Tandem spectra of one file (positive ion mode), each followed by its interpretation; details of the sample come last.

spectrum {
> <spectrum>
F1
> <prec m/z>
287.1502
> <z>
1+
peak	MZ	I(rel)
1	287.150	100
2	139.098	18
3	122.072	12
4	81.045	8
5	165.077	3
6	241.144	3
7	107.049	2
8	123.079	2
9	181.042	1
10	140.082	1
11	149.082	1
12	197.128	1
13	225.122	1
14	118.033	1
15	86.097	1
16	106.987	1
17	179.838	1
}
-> Ion C15H19N4O2+, likely [M+H]+ of C15H18N4O2; structure open. Estimated probability 0.94. Elutes at 129 s.
Structure candidates for C15H18N4O2 [M+H]+, most likely first: 23% Cc1ncc(CNC(=O)C(O)Cc2ccccc2)c(N)n1 (in silico); 77% none of these
Peak formulas, by exact mass: 81.045: C4H5N2+; 86.097: C5H12N+; 107.049: C7H7O+; 122.072: C6H8N3+; 139.098: C6H11N4+; 140.082: C6H10N3O+; 149.082: C7H9N4+; 165.077: C7H9N4O+; 241.144: C14H17N4+ (CH2O2 lost); 287.150: C15H19N4O2+ precursor

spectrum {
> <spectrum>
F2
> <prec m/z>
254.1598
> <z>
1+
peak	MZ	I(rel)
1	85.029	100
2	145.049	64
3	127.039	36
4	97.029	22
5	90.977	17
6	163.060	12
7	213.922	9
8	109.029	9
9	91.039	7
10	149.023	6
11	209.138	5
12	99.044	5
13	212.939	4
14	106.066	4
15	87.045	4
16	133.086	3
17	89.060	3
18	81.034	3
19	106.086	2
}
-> Ion C10H24NO6+, likely [M+NH4]+ of C10H20O6; structure open. Estimated probability 0.97. Elutes at 133 s.
Structure candidates for C10H20O6 [M+NH4]+, most likely first: 15% Butyl-a-glucopyranoside, CCCCOC1OC(CO)C(O)C(O)C1O; 9% 2-butan-2-yloxy-6-(hydroxymethyl)oxane-3,4,5-triol, CCC(C)OC1OC(CO)C(O)C(O)C1O; 7% 2-(hydroxymethyl)-6-(2-methylpropoxy)oxane-3,4,5-triol, CC(C)COC1OC(CO)C(O)C(O)C1O; 3% n-butyl-beta-d-fructopyranoside, CCCCOC1(CO)OCC(O)C(O)C1O; 66% none of these
Peak formulas, by exact mass: 85.029: C4H5O2+; 91.039: C3H7O3+; 97.029: C5H5O2+; 99.044: C5H7O2+; 109.029: C6H5O2+; 127.039: C6H7O3+; 209.138: C9H21O5+ (CH3NO lost)

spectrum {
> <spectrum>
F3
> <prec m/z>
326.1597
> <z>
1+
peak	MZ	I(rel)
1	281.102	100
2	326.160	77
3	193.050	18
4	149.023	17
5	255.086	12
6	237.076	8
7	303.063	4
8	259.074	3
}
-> Composition C16H24NO6+; not identified further. Estimated probability 0.97. Elutes at 169 s.
Peak formulas, by exact mass: 149.023: C8H5O3+; 193.050: C10H9O4+; 237.076: C12H13O5+ (C4H11NO lost); 255.086: C12H15O6+ (C4H9N lost); 281.102: C14H17O6+ (C2H7N lost); 326.160: C16H24NO6+ precursor

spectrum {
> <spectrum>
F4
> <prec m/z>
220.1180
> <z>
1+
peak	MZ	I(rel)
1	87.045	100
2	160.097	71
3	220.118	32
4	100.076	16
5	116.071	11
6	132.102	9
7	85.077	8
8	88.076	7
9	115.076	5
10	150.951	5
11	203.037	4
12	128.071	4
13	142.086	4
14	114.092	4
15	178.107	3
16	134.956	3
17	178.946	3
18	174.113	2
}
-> Ion C9H18NO5+, likely [M+H]+ of C9H17NO5; structure open. Class: Carboxylic acids and derivatives. Estimated probability 0.96. Elutes at 52 s.
Peak formulas, by exact mass: 87.045: C4H7O2+; 88.076: C4H10NO+; 100.076: C5H10NO+; 115.076: C6H11O2+; 116.071: C5H10NO2+; 128.071: C6H10NO2+ (C3H8O3 lost); 132.102: C6H14NO2+ (C3H4O3 lost); 142.086: C7H12NO2+ (C2H6O3 lost); 160.097: C7H14NO3+ (C2H4O2 lost); 220.118: C9H18NO5+ precursor

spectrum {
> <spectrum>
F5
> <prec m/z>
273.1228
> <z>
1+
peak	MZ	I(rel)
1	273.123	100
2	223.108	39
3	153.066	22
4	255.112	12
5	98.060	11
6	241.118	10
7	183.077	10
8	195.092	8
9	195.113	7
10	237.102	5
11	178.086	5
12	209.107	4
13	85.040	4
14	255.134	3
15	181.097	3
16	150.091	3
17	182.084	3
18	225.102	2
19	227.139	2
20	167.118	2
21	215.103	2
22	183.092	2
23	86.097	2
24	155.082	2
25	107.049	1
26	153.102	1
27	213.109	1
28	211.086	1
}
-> Ion C15H17N2O3+, likely [M+H]+ of C15H16N2O3; structure open. Estimated probability 0.82. Elutes at 169 s.
Peak formulas, by exact mass: 85.040: C3H5N2O+; 86.097: C5H12N+; 98.060: C5H8NO+; 150.091: C9H12NO+; 153.066: C7H9N2O2+; 178.086: C10H12NO2+ (C5H5NO lost); 181.097: C9H13N2O2+ (C6H4O lost); 183.077: C8H11N2O3+ (C7H6 lost); 183.092: C12H11N2+ (C3H6O3 lost); 195.092: C13H11N2+ (C2H6O3 lost); 209.107: C14H13N2+ (CH2O2 + H2O lost); 223.108: C11H15N2O3+ (C4H2 lost); 225.102: C14H13N2O+ (CH4O2 lost); 237.102: C15H13N2O+ (2 H2O lost); 255.112: C15H15N2O2+ (H2O lost); 273.123: C15H17N2O3+ precursor

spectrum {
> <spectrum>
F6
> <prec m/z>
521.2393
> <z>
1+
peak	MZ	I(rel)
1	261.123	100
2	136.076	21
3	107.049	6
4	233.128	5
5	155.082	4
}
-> Composition C28H33N4O6+; not identified further. Class: Carboxylic acids and derivatives. Estimated probability 1.00. Elutes at 164 s.
Peak formulas, by exact mass: 107.049: C7H7O+; 136.076: C8H10NO+; 155.082: C7H11N2O2+; 233.128: C13H17N2O2+; 261.123: C14H17N2O3+

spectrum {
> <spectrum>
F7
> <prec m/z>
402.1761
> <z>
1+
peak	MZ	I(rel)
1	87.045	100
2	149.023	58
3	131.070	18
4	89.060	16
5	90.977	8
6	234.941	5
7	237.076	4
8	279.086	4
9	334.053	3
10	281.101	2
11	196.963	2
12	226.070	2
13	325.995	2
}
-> Ion C18H28NO9+, likely [M+NH4]+ of C18H24O9; structure open. Class: Benzene and substituted derivatives. Estimated probability 0.99. Elutes at 147 s.
Structure candidates for C18H24O9 [M+NH4]+, most likely first: 20% CC(=O)OCCOCCOC(=O)c1ccccc1C(=O)OCCOCCO (in silico); 80% none of these
Peak formulas, by exact mass: 87.045: C4H7O2+; 89.060: C4H9O2+; 131.070: C6H11O3+; 149.023: C8H5O3+; 237.076: C12H13O5+

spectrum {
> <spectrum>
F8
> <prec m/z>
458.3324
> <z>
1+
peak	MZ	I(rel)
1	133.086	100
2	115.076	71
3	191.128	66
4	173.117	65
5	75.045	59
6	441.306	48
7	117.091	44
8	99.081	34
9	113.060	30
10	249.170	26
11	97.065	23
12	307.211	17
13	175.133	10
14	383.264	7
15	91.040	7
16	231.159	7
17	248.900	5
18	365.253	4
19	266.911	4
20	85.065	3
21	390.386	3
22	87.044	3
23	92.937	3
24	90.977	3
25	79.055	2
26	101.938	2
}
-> Ion C21H48NO9+, likely [M+NH4]+ of C21H44O9; structure open. Class: Organooxygen compounds. Estimated probability 0.99. Elutes at 148 s.
Peak formulas, by exact mass: 75.045: C3H7O2+; 91.040: C3H7O3+; 97.065: C6H9O+; 99.081: C6H11O+; 113.060: C6H9O2+; 115.076: C6H11O2+; 117.091: C6H13O2+; 133.086: C6H13O3+; 173.117: C9H17O3+; 175.133: C9H19O3+; 191.128: C9H19O4+; 231.159: C12H23O4+; 249.170: C12H25O5+; 365.253: C18H37O7+ (C3H11NO2 lost); 383.264: C18H39O8+ (C3H9NO lost); 441.306: C21H45O9+ (NH3 lost)

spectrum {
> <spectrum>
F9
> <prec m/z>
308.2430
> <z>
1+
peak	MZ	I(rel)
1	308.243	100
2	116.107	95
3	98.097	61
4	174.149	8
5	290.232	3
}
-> Ion C15H34NO5+, likely [M+H]+ of C15H33NO5; structure open. Class: Organooxygen compounds. Estimated probability 0.99. Elutes at 170 s.
Peak formulas, by exact mass: 98.097: C6H12N+; 116.107: C6H14NO+; 174.149: C9H20NO2+; 308.243: C15H34NO5+ precursor

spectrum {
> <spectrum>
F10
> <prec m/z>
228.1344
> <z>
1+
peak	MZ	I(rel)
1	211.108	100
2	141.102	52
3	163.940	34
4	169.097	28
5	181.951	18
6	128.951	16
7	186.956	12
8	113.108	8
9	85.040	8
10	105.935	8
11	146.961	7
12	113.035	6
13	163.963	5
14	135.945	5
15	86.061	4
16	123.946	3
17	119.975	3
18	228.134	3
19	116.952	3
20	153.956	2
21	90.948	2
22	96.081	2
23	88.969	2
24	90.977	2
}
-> Ion C10H18N3O3+, likely [M+H]+ of C10H17N3O3; structure open. Class: Carboxylic acids and derivatives. Estimated probability 0.95. Elutes at 101 s.
Structure candidates for C10H17N3O3 [M+H]+, most likely first: 22% CC(C)CC1NC(=O)C(CC(N)=O)NC1=O; 9% Cordycedipeptide A, CCC(C)C1NC(=O)C(CC(N)=O)NC1=O; 69% none of these
Peak formulas, by exact mass: 85.040: C3H5N2O+; 113.035: C4H5N2O2+; 113.108: C6H13N2+; 141.102: C7H13N2O+ (C3H5NO2 lost); 169.097: C8H13N2O2+ (C2H5NO lost); 211.108: C10H15N2O3+ (NH3 lost); 228.134: C10H18N3O3+ precursor

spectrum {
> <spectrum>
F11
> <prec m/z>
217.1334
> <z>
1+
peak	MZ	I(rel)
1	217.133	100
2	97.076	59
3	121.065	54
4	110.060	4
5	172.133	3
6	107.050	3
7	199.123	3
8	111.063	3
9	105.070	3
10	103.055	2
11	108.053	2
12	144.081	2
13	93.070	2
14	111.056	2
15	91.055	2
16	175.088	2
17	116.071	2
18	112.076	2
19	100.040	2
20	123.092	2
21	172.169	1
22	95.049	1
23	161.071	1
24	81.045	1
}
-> Composition C13H17N2O+; not identified further. Estimated probability 0.98. Elutes at 155 s.
Peak formulas, by exact mass: 97.076: C5H9N2+; 105.070: C8H9+; 107.050: C7H7O+; 110.060: C6H8NO+; 121.065: C8H9O+ (C5H8N2 lost); 199.123: C13H15N2+ (H2O lost); 217.133: C13H17N2O+ precursor

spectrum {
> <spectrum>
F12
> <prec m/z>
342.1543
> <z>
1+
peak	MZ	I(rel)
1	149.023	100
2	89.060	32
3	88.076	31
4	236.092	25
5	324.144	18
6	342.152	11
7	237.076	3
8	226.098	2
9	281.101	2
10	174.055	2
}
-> Ion C16H24NO7+, likely [M+H]+ of C16H23NO7; structure open. Class: Benzene and substituted derivatives. Estimated probability 1.00. Elutes at 171 s.
Structure candidates for C16H23NO7 [M+H]+, most likely first: 14% O=C(OCCNCCO)c1ccccc1C(=O)OCCOCCO (in silico); 3% O=C(OCCNCCO)c1ccc(C(=O)OCCOCCO)cc1 (in silico); 83% none of these
Peak formulas, by exact mass: 88.076: C4H10NO+; 89.060: C4H9O2+; 149.023: C8H5O3+; 236.092: C12H14NO4+; 324.144: C16H22NO6+ (H2O lost); 342.152: C16H24NO7+ precursor

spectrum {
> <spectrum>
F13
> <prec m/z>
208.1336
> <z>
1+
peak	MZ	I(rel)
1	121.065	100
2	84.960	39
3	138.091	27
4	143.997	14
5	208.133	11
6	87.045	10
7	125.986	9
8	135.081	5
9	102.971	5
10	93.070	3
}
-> Composition C12H18NO2+; not identified further. Class: Phenols. Estimated probability 1.00. Elutes at 30 s.
Peak formulas, by exact mass: 87.045: C4H7O2+; 121.065: C8H9O+ (C4H9NO lost); 135.081: C9H11O+ (C3H7NO lost); 138.091: C8H12NO+ (C4H6O lost); 208.133: C12H18NO2+ precursor

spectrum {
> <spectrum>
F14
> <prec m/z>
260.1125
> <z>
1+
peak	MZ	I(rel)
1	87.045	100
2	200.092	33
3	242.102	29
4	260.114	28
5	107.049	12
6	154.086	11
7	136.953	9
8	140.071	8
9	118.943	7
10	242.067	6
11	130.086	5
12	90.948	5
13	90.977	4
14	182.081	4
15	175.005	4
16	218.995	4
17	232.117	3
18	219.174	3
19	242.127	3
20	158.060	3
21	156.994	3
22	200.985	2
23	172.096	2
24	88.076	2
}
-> Best ion formula, uncertain: C11H18NO6+. Estimated probability 0.68. Elutes at 78 s.
Peak formulas, by exact mass: 87.045: C4H7O2+; 107.049: C7H7O+; 130.086: C6H12NO2+; 140.071: C7H10NO2+; 154.086: C8H12NO2+; 200.092: C9H14NO4+ (C2H4O2 lost); 242.102: C11H16NO5+ (H2O lost); 260.114: C11H18NO6+ precursor

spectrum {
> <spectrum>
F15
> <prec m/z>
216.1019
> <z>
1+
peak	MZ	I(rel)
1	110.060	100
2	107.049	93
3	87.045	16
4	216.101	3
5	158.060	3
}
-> Ion C13H14NO2+, likely [M+H]+ of C13H13NO2; structure open. Estimated probability 0.95. Elutes at 76 s.
Peak formulas, by exact mass: 87.045: C4H7O2+; 107.049: C7H7O+; 110.060: C6H8NO+; 216.101: C13H14NO2+ precursor

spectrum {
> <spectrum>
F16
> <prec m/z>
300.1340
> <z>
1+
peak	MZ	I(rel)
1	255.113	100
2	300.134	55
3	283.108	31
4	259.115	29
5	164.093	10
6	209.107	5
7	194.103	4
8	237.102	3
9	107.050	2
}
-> Ion C16H18N3O3+, likely [M+H]+ of C16H17N3O3; structure open. Estimated probability 0.89. Elutes at 171 s.
Peak formulas, by exact mass: 209.107: C14H13N2+ (C2H5NO3 lost); 255.113: C15H15N2O2+ (CH3NO lost); 283.108: C16H15N2O3+ (NH3 lost); 300.134: C16H18N3O3+ precursor

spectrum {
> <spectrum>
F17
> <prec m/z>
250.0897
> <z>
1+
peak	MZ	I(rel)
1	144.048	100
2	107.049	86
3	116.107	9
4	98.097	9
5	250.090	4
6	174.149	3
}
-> C13H16NO2S+ fits the precursor and fragments; [M+H]+ of C13H15NO2S. Structure not assigned. Elutes at 73 s.
Peak formulas, by exact mass: 98.097: C6H12N+; 107.049: C7H7O+; 144.048: C6H10NOS+; 250.090: C13H16NO2S+ precursor

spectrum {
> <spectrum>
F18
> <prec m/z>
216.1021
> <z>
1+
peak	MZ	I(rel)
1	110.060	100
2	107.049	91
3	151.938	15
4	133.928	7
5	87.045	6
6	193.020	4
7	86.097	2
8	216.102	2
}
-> Ion C13H14NO2+, likely [M+H]+ of C13H13NO2; structure open. Estimated probability 0.93. Elutes at 54 s.
Peak formulas, by exact mass: 87.045: C4H7O2+; 107.049: C7H7O+; 110.060: C6H8NO+; 216.102: C13H14NO2+ precursor

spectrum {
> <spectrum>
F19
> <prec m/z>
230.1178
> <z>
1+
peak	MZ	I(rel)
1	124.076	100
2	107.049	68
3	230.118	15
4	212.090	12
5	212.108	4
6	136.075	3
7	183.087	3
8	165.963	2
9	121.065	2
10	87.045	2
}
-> Composition C14H16NO2+; not identified further. Estimated probability 1.00. Elutes at 160 s.
Peak formulas, by exact mass: 107.049: C7H7O+; 124.076: C7H10NO+; 230.118: C14H16NO2+ precursor

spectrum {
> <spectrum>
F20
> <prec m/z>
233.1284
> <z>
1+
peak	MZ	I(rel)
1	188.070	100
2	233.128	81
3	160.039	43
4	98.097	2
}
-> Ion C13H17N2O2+, likely [M+H]+ of C13H16N2O2; structure open. Estimated probability 0.94. Elutes at 140 s.
Structure candidates for C13H16N2O2 [M+H]+, most likely first: 41% 2-[3-(dimethylamino)propyl]isoindole-1,3-dione, CN(C)CCCN1C(=O)c2ccccc2C1=O; 59% none of these
Peak formulas, by exact mass: 160.039: C9H6NO2+ (C4H11N lost); 188.070: C11H10NO2+ (C2H7N lost); 233.128: C13H17N2O2+ precursor

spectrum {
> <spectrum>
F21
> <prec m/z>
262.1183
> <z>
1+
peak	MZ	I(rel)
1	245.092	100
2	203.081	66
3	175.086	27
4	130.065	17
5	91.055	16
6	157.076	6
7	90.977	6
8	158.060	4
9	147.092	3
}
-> Composition C13H16N3O3+; not identified further. Estimated probability 1.00. Elutes at 148 s.
Peak formulas, by exact mass: 91.055: C7H7+; 130.065: C9H8N+; 157.076: C10H9N2+; 158.060: C10H8NO+; 175.086: C10H11N2O+ (C3H5NO2 lost); 203.081: C11H11N2O2+ (C2H5NO lost); 245.092: C13H13N2O3+ (NH3 lost)

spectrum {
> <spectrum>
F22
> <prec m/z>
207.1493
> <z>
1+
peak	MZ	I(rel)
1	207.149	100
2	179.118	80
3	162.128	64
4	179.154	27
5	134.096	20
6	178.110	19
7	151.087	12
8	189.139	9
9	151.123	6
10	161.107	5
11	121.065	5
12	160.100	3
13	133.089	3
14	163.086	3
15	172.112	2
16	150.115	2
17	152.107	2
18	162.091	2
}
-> Composition C12H19N2O+; not identified further. Class: Benzene and substituted derivatives. Estimated probability 0.99. Elutes at 171 s.
Peak formulas, by exact mass: 121.065: C8H9O+ (C4H10N2 lost); 134.096: C9H12N+ (C3H7NO lost); 151.087: C8H11N2O+ (C4H8 lost); 151.123: C9H15N2+ (C3H4O lost); 161.107: C10H13N2+ (C2H6O lost); 162.128: C11H16N+ (CH3NO lost); 178.110: C10H14N2O+•; 179.118: C10H15N2O+ (C2H4 lost); 179.154: C11H19N2+ (CO lost); 189.139: C12H17N2+ (H2O lost); 207.149: C12H19N2O+ precursor

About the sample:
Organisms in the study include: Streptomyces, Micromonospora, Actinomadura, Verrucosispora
Instrument: Q Exactive
Extract: ethyl acetate
Medium: medium A1
Material: bacterial culture crude extract
Strain: PTE-003
Method: Q Exactive, C18, positive mode
Time: 7 days
Dataset: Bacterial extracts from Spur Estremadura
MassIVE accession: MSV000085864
